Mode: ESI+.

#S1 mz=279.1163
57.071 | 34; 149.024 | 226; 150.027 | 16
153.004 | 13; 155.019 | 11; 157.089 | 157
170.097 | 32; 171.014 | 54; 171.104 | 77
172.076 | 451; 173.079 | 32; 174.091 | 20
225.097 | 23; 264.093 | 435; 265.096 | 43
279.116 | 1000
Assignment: Ion C14H19N2O2S+, likely [M+H]+ of C14H18N2O2S; structure open. (p = 0.98). Retention 35.8 min.
Fragment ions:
  279.116: C14H19N2O2S+ precursor
  264.093: C13H16N2O2S+•
  174.091: C11H12NO+
  172.076: C11H10NO+
  157.089: C11H11N+•
  57.071: C4H9+
Candidates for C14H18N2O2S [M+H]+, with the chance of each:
  5-(dimethylamino)-N,N-dimethylnaphthalene-1-sulfonamide, CN(C)c1cccc2c(S(=O)(=O)N(C)C)cccc12, p=21%
  5-(dimethylamino)-N-ethylnaphthalene-1-sulfonamide, CCNS(=O)(=O)c1cccc2c(N(C)C)cccc12, p=17%
  other, p=62%

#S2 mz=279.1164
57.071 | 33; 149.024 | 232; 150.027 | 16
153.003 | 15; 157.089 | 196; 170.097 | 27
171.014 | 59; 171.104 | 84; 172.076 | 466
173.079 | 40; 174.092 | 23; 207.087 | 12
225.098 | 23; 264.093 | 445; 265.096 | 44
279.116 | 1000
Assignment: Ion C14H19N2O2S+, likely [M+H]+ of C14H18N2O2S; structure open. (p = 0.98). Retention 35.8 min.
Fragment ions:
  279.116: C14H19N2O2S+ precursor
  174.092: C11H12NO+
  172.076: C11H10NO+
  157.089: C11H11N+•
  57.071: C4H9+
Candidates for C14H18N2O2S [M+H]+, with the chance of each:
  5-(dimethylamino)-N,N-dimethylnaphthalene-1-sulfonamide, CN(C)c1cccc2c(S(=O)(=O)N(C)C)cccc12, p=21%
  5-(dimethylamino)-N-ethylnaphthalene-1-sulfonamide, CCNS(=O)(=O)c1cccc2c(N(C)C)cccc12, p=17%
  other, p=62%

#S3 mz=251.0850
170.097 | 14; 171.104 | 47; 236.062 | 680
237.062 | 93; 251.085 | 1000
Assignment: [M+H]+ of C12H14N2O2S: Dansylamide, CN(C)c1cccc2c(S(N)(=O)=O)cccc12, or an isomer much like it. (p = 0.98). Retention 35.8 min.
Fragment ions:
  251.085: C12H15N2O2S+ precursor
  236.062: C11H12N2O2S+•
Candidates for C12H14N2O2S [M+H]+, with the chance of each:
  Dansylamide, CN(C)c1cccc2c(S(N)(=O)=O)cccc12, p=48%
  other, p=52%

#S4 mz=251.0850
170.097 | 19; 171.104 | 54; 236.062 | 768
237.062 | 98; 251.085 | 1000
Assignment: [M+H]+ of C12H14N2O2S: Dansylamide, CN(C)c1cccc2c(S(N)(=O)=O)cccc12, or an isomer much like it. Likely class: Naphthalenes. (p = 0.99). Retention 35.8 min.
Fragment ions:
  251.085: C12H15N2O2S+ precursor
  236.062: C11H12N2O2S+•
Candidates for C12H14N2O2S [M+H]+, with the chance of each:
  Dansylamide, CN(C)c1cccc2c(S(N)(=O)=O)cccc12, p=48%
  other, p=52%

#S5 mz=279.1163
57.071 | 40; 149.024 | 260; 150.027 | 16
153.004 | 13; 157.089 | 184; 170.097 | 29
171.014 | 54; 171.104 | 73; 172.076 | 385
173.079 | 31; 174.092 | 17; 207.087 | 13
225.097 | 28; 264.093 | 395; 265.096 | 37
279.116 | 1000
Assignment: Ion C14H19N2O2S+, likely [M+H]+ of C14H18N2O2S; structure open. (p = 0.98). Retention 35.8 min.
Fragment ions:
  279.116: C14H19N2O2S+ precursor
  264.093: C13H16N2O2S+•
  174.092: C11H12NO+
  172.076: C11H10NO+
  157.089: C11H11N+•
  57.071: C4H9+
Candidates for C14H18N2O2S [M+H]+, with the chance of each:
  5-(dimethylamino)-N,N-dimethylnaphthalene-1-sulfonamide, CN(C)c1cccc2c(S(=O)(=O)N(C)C)cccc12, p=21%
  5-(dimethylamino)-N-ethylnaphthalene-1-sulfonamide, CCNS(=O)(=O)c1cccc2c(N(C)C)cccc12, p=17%
  other, p=62%

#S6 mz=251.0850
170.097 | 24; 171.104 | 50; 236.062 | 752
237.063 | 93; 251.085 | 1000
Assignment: [M+H]+ of C12H14N2O2S: Dansylamide, CN(C)c1cccc2c(S(N)(=O)=O)cccc12, or an isomer much like it. (p = 0.99). Retention 35.8 min.
Fragment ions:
  251.085: C12H15N2O2S+ precursor
  236.062: C11H12N2O2S+•
Candidates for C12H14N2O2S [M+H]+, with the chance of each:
  Dansylamide, CN(C)c1cccc2c(S(N)(=O)=O)cccc12, p=48%
  other, p=52%

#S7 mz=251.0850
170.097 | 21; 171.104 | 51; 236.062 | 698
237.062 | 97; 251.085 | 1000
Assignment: [M+H]+ of C12H14N2O2S: Dansylamide, CN(C)c1cccc2c(S(N)(=O)=O)cccc12, or an isomer much like it. Likely class: Naphthalenes. (p = 0.99). Retention 35.8 min.
Fragment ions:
  251.085: C12H15N2O2S+ precursor
  236.062: C11H12N2O2S+•
Candidates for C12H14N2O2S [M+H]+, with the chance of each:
  Dansylamide, CN(C)c1cccc2c(S(N)(=O)=O)cccc12, p=48%
  other, p=52%

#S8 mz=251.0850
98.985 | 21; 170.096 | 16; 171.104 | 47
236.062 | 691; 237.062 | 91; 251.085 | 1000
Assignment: [M+H]+ of C12H14N2O2S: Dansylamide, CN(C)c1cccc2c(S(N)(=O)=O)cccc12, or an isomer much like it. (p = 0.98). Retention 35.8 min.
Fragment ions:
  251.085: C12H15N2O2S+ precursor
  236.062: C11H12N2O2S+•
Candidates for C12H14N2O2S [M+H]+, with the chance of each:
  Dansylamide, CN(C)c1cccc2c(S(N)(=O)=O)cccc12, p=48%
  other, p=52%

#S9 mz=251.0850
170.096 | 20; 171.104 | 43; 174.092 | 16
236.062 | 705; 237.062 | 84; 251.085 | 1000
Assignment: [M+H]+ of C12H14N2O2S: Dansylamide, CN(C)c1cccc2c(S(N)(=O)=O)cccc12, or an isomer much like it. Likely class: Naphthalenes. (p = 0.99). Retention 35.9 min.
Fragment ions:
  251.085: C12H15N2O2S+ precursor
  236.062: C11H12N2O2S+•
Candidates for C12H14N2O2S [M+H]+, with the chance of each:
  Dansylamide, CN(C)c1cccc2c(S(N)(=O)=O)cccc12, p=48%
  other, p=52%

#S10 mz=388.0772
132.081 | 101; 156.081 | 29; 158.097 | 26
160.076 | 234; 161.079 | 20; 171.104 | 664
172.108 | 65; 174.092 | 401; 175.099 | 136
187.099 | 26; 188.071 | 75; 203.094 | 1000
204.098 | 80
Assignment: No annotation. Retention 35.9 min.

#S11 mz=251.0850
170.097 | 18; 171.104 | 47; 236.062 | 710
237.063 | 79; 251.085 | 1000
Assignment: [M+H]+ of C12H14N2O2S: Dansylamide, CN(C)c1cccc2c(S(N)(=O)=O)cccc12, or an isomer much like it. (p = 0.99). Retention 35.9 min.
Fragment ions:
  251.085: C12H15N2O2S+ precursor
  236.062: C11H12N2O2S+•
Candidates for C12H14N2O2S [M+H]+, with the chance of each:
  Dansylamide, CN(C)c1cccc2c(S(N)(=O)=O)cccc12, p=48%
  other, p=52%

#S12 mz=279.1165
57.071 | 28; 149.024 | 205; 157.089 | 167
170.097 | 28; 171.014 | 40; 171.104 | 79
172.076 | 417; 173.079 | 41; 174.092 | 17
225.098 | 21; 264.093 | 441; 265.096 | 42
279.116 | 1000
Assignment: Ion C14H19N2O2S+, likely [M+H]+ of C14H18N2O2S; structure open. (p = 0.98). Retention 35.9 min.
Fragment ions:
  279.116: C14H19N2O2S+ precursor
  264.093: C13H16N2O2S+•
  172.076: C11H10NO+
  157.089: C11H11N+•
  57.071: C4H9+
Candidates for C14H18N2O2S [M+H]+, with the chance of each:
  5-(dimethylamino)-N,N-dimethylnaphthalene-1-sulfonamide, CN(C)c1cccc2c(S(=O)(=O)N(C)C)cccc12, p=21%
  5-(dimethylamino)-N-ethylnaphthalene-1-sulfonamide, CCNS(=O)(=O)c1cccc2c(N(C)C)cccc12, p=17%
  other, p=62%

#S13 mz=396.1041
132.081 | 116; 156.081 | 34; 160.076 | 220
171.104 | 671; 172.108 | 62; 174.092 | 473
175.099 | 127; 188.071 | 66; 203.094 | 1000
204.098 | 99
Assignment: Ion C16H18N3O9+; neutral C16H17N3O9, RDBE 10; structure open. Retention 35.9 min.
Fragment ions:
  203.094: C12H13NO2+•
  188.071: C11H10NO2+
  174.092: C11H12NO+
  160.076: C10H10NO+
  132.081: C9H10N+

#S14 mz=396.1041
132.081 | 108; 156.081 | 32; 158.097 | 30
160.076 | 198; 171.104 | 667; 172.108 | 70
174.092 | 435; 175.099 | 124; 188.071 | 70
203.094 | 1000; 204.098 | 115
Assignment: C16H18N3O9+ fits the precursor and fragments; [M+H]+ of C16H17N3O9. Structure not assigned. Retention 36.0 min.
Fragment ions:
  203.094: C12H13NO2+•
  188.071: C11H10NO2+
  175.099: C11H13NO+•
  174.092: C11H12NO+
  160.076: C10H10NO+
  132.081: C9H10N+

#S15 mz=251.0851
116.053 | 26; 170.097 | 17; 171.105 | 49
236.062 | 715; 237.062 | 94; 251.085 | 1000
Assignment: Dansylamide, CN(C)c1cccc2c(S(N)(=O)=O)cccc12; C12H14N2O2S, [M+H]+. No standard was run. (p = 0.91). Retention 36.0 min.
Fragment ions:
  251.085: C12H15N2O2S+ precursor
  236.062: C11H12N2O2S+•
Candidates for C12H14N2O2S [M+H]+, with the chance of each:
  Dansylamide, CN(C)c1cccc2c(S(N)(=O)=O)cccc12, p=91%
  other, p=9%

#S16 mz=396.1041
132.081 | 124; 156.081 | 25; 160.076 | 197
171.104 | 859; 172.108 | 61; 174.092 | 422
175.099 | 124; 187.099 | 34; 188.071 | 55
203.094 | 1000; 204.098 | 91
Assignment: Best formula C16H17N3O9 as [M+H]+; not identified further. Retention 36.0 min.
Fragment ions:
  203.094: C12H13NO2+•
  188.071: C11H10NO2+
  175.099: C11H13NO+•
  174.092: C11H12NO+
  160.076: C10H10NO+
  132.081: C9H10N+

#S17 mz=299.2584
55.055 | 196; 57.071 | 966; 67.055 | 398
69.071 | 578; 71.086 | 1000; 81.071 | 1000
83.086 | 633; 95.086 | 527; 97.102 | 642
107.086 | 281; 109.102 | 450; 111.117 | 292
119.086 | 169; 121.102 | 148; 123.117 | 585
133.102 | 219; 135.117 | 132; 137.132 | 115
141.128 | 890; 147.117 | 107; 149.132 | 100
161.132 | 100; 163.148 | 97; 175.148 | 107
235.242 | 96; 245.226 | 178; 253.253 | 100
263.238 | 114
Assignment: Ion C18H35O3+, likely [M+H]+ of C18H34O3; structure open. (p = 0.83). Retention 36.0 min.
Fragment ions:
  263.238: C18H31O+ (loss of 2 H2O)
  253.253: C17H33O+ (loss of CH2O2)
  235.242: C17H31+ (loss of CH2O2 + H2O)
  163.148: C12H19+
  161.132: C12H17+
  149.132: C11H17+
  147.117: C11H15+
  141.128: C9H17O+
  137.132: C10H17+
  135.117: C10H15+
  133.102: C10H13+
  123.117: C9H15+
  121.102: C9H13+
  119.086: C9H11+
  111.117: C8H15+
  109.102: C8H13+
  107.086: C8H11+
  97.102: C7H13+
  95.086: C7H11+
  83.086: C6H11+
  81.071: C6H9+
  71.086: C5H11+
  69.071: C5H9+
  67.055: C5H7+
  57.071: C4H9+
  55.055: C4H7+
Candidates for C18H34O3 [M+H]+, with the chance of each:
  9-Oxooctadecanoic acid, CCCCCCCCCC(=O)CCCCCCCC(=O)O, p=46%
  10-Oxooctadecanoic acid, CCCCCCCCC(=O)CCCCCCCCC(=O)O, p=5%
  FA 18:1+1O, CCCCCCCCC1OC1CCCCCCCC(=O)O, p=4%
  other, p=45%

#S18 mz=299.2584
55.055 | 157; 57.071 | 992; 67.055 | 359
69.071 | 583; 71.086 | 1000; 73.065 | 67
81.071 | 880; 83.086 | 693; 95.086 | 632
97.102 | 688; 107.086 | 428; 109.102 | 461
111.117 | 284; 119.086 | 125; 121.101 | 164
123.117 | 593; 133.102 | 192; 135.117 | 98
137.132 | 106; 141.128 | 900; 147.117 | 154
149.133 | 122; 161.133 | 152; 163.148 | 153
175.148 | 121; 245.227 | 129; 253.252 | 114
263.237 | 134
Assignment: Ion C18H35O3+, likely [M+H]+ of C18H34O3; structure open. (p = 0.83). Retention 36.0 min.
Fragment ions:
  263.237: C18H31O+ (loss of 2 H2O)
  245.227: C18H29+ (loss of 3 H2O)
  163.148: C12H19+
  161.133: C12H17+
  149.133: C11H17+
  147.117: C11H15+
  141.128: C9H17O+
  137.132: C10H17+
  135.117: C10H15+
  133.102: C10H13+
  123.117: C9H15+
  121.101: C9H13+
  119.086: C9H11+
  111.117: C8H15+
  109.102: C8H13+
  107.086: C8H11+
  97.102: C7H13+
  95.086: C7H11+
  83.086: C6H11+
  81.071: C6H9+
  73.065: C4H9O+
  71.086: C5H11+
  69.071: C5H9+
  67.055: C5H7+
  57.071: C4H9+
  55.055: C4H7+
Candidates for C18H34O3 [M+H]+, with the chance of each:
  9-Oxooctadecanoic acid, CCCCCCCCCC(=O)CCCCCCCC(=O)O, p=46%
  10-Oxooctadecanoic acid, CCCCCCCCC(=O)CCCCCCCCC(=O)O, p=5%
  FA 18:1+1O, CCCCCCCCC1OC1CCCCCCCC(=O)O, p=4%
  other, p=45%

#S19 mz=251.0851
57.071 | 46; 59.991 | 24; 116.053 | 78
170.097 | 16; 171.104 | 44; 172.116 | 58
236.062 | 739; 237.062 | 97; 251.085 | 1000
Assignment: [M+H]+ of C12H14N2O2S: Dansylamide, CN(C)c1cccc2c(S(N)(=O)=O)cccc12, or an isomer much like it. (p = 0.96). Retention 36.0 min.
Fragment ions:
  251.085: C12H15N2O2S+ precursor
  236.062: C11H12N2O2S+•
  116.053: C5H10NS+
  57.071: C4H9+
Candidates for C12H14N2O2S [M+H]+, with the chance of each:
  Dansylamide, CN(C)c1cccc2c(S(N)(=O)=O)cccc12, p=47%
  other, p=53%

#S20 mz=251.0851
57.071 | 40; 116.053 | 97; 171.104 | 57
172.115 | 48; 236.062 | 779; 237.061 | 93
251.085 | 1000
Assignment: Dansylamide, CN(C)c1cccc2c(S(N)(=O)=O)cccc12; C12H14N2O2S, [M+H]+. No standard was run. Likely class: Naphthalenes. (p = 0.91). Retention 36.1 min.
Fragment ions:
  251.085: C12H15N2O2S+ precursor
  236.062: C11H12N2O2S+•
  116.053: C5H10NS+
  57.071: C4H9+
Candidates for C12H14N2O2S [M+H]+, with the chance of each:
  Dansylamide, CN(C)c1cccc2c(S(N)(=O)=O)cccc12, p=91%
  other, p=9%

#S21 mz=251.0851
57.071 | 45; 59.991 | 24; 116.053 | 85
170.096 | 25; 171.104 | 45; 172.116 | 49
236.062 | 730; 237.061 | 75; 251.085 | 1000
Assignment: Ion formula C12H15N2O2S+; adduct and structure open. Likely class: Naphthalenes. May be an in-source fragment. (p = 0.99). Retention 36.1 min.
Fragment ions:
  251.085: C12H15N2O2S+ precursor
  236.062: C11H12N2O2S+•
  116.053: C5H10NS+
  57.071: C4H9+

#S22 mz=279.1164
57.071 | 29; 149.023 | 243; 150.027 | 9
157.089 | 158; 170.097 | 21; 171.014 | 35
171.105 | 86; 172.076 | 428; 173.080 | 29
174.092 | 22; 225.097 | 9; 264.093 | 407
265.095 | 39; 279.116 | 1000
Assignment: Ion C14H19N2O2S+, likely [M+H]+ of C14H18N2O2S; structure open. (p = 0.98). Retention 36.1 min.
Fragment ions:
  279.116: C14H19N2O2S+ precursor
  174.092: C11H12NO+
  172.076: C11H10NO+
  157.089: C11H11N+•
  57.071: C4H9+
Candidates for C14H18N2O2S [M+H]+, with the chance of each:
  5-(dimethylamino)-N,N-dimethylnaphthalene-1-sulfonamide, CN(C)c1cccc2c(S(=O)(=O)N(C)C)cccc12, p=21%
  5-(dimethylamino)-N-ethylnaphthalene-1-sulfonamide, CCNS(=O)(=O)c1cccc2c(N(C)C)cccc12, p=17%
  other, p=62%

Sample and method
Source given for the study: environmental samples
Material: fracking fluid
Method: amino acid targeted analysis
Project: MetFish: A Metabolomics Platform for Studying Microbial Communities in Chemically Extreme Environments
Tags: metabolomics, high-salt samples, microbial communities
